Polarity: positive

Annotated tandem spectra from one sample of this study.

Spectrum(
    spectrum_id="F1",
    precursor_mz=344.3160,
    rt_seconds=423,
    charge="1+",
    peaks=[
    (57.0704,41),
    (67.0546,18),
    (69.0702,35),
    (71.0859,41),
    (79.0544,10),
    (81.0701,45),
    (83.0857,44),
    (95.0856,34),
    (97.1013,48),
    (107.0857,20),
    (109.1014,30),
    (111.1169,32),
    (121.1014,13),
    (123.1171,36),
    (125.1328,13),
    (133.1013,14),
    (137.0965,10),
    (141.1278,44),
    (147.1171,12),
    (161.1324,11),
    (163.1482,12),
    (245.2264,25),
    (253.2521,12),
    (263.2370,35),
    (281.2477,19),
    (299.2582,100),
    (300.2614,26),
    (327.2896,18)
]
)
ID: Ion formula C20H42NO3+; adduct and structure open.
Peaks: 327.2896: C20H39O3+ loss of NH3; 299.2582: C18H35O3+ loss of C2H7N; 281.2477: C18H33O2+ loss of C2H9NO; 263.2370: C18H31O+ loss of C2H11NO2; 253.2521: C17H33O+ loss of C3H9NO2; 245.2264: C18H29+ loss of C2H13NO3; 163.1482: C12H19+ loss of C8H23NO3; 161.1324: C12H17+ loss of C8H25NO3; 147.1171: C11H15+ loss of C9H27NO3; 141.1278: C9H17O+; 137.0965: C9H13O+; 133.1013: C10H13+; 125.1328: C9H17+; 123.1171: C9H15+; 121.1014: C9H13+; 111.1169: C8H15+; 109.1014: C8H13+; 107.0857: C8H11+; 97.1013: C7H13+; 95.0856: C7H11+; 83.0857: C6H11+; 81.0701: C6H9+; 79.0544: C6H7+; 71.0859: C5H11+; 69.0702: C5H9+; 67.0546: C5H7+; 57.0704: C4H9+

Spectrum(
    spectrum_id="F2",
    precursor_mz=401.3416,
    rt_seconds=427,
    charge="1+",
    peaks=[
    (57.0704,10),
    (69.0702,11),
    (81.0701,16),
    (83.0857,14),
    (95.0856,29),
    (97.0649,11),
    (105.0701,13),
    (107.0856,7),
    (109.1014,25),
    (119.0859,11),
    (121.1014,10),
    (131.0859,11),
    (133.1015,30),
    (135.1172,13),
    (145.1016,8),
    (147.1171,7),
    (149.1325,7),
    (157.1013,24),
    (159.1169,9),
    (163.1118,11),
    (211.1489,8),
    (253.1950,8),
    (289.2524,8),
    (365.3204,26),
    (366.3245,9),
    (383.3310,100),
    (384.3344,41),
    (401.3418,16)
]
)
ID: Likely formula C27H44O2 ([M+H]+, ion C27H45O2+). Class: Steroids and steroid derivatives.
Peaks: 401.3418: C27H45O2+ precursor; 383.3310: C27H43O+ loss of H2O; 365.3204: C27H41+ loss of 2 H2O; 289.2524: C20H33O+ loss of C7H12O; 211.1489: C16H19+ loss of C11H26O2; 163.1118: C11H15O+; 159.1169: C12H15+; 157.1013: C12H13+; 149.1325: C11H17+; 147.1171: C11H15+; 145.1016: C11H13+; 135.1172: C10H15+; 133.1015: C10H13+; 131.0859: C10H11+; 121.1014: C9H13+; 119.0859: C9H11+; 109.1014: C8H13+; 107.0856: C8H11+; 105.0701: C8H9+; 97.0649: C6H9O+; 95.0856: C7H11+; 83.0857: C6H11+; 81.0701: C6H9+; 69.0702: C5H9+; 57.0704: C4H9+
Possible structures for C27H44O2 [M+H]+ (probability): cholesta-5,7-dien-3beta,25-diol, CC(CCCC(C)(C)O)C1CCC2C3=CC=C4CC(O)CCC4(C)C3CCC21C (5%); alfacalcidol, C=C1C(=CC=C2CCCC3(C)C2CCC3C(C)CCCC(C)C)CC(O)CC1O (4%); CC(C)CCCC(C)C1CCC2C3=C(C(=O)CC21C)C1(C)CCC(O)CC1CC3 (4%); not listed (87%)

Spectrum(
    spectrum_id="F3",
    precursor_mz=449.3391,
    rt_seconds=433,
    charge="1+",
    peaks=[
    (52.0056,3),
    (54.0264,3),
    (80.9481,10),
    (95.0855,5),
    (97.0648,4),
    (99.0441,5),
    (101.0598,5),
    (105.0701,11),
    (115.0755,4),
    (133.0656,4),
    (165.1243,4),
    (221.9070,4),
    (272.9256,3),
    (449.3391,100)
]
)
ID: Likely formula C29H46O2 ([M+Na]+, ion C29H46NaO2+). Class: Steroids and steroid derivatives. Another ion of the same compound would help confirm this.
Peaks: 449.3391: C29H46NaO2+ precursor; 165.1243: C9H18NaO+; 133.0656: C9H9O+; 115.0755: C6H11O2+; 105.0701: C8H9+; 101.0598: C5H9O2+; 99.0441: C5H7O2+; 97.0648: C6H9O+; 95.0855: C7H11+

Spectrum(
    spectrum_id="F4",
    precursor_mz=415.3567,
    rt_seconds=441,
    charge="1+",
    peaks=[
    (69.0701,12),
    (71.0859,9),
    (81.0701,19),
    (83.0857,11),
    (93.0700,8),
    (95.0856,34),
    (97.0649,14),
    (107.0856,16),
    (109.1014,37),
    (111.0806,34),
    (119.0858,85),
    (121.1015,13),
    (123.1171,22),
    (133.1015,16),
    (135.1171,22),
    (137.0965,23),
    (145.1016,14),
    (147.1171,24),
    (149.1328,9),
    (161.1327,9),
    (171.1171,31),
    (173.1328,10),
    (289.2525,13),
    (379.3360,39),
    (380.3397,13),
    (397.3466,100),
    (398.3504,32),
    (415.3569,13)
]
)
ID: Ion formula C28H47O2+; adduct and structure open. Class: Steroids and steroid derivatives.
Peaks: 415.3569: C28H47O2+ precursor; 397.3466: C28H45O+ loss of H2O; 379.3360: C28H43+ loss of 2 H2O; 289.2525: C20H33O+ loss of C8H14O; 173.1328: C13H17+; 171.1171: C13H15+; 161.1327: C12H17+; 149.1328: C11H17+; 147.1171: C11H15+; 145.1016: C11H13+; 137.0965: C9H13O+; 135.1171: C10H15+; 133.1015: C10H13+; 123.1171: C9H15+; 121.1015: C9H13+; 119.0858: C9H11+; 111.0806: C7H11O+; 109.1014: C8H13+; 107.0856: C8H11+; 97.0649: C6H9O+; 95.0856: C7H11+; 93.0700: C7H9+; 83.0857: C6H11+; 81.0701: C6H9+; 71.0859: C5H11+; 69.0701: C5H9+

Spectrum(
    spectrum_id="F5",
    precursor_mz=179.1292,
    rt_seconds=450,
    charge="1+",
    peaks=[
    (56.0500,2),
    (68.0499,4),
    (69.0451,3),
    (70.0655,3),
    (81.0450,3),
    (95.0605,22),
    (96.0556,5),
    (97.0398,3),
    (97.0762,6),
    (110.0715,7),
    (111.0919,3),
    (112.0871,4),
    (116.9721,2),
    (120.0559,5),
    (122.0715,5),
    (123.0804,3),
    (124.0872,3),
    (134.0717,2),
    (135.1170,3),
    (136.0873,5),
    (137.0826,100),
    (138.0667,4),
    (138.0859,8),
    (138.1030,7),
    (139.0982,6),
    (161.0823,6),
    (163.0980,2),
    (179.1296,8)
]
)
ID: Ion formula C9H15N4+; adduct and structure open.
Peaks: 179.1296: C9H15N4+ precursor; 139.0982: C6H11N4+ loss of C3H4; 138.1030: C7H12N3+ loss of C2H3N; 137.0826: C6H9N4+ loss of C3H6; 136.0873: C7H10N3+ loss of C2H5N; 122.0715: C6H8N3+ loss of C3H7N; 120.0559: C6H6N3+ loss of C3H9N; 110.0715: C5H8N3+ loss of C4H7N; 97.0762: C5H9N2+ loss of C4H6N2; 96.0556: C4H6N3+ loss of C5H9N; 95.0605: C5H7N2+ loss of C4H8N2; 68.0499: C4H6N+ loss of C5H9N3
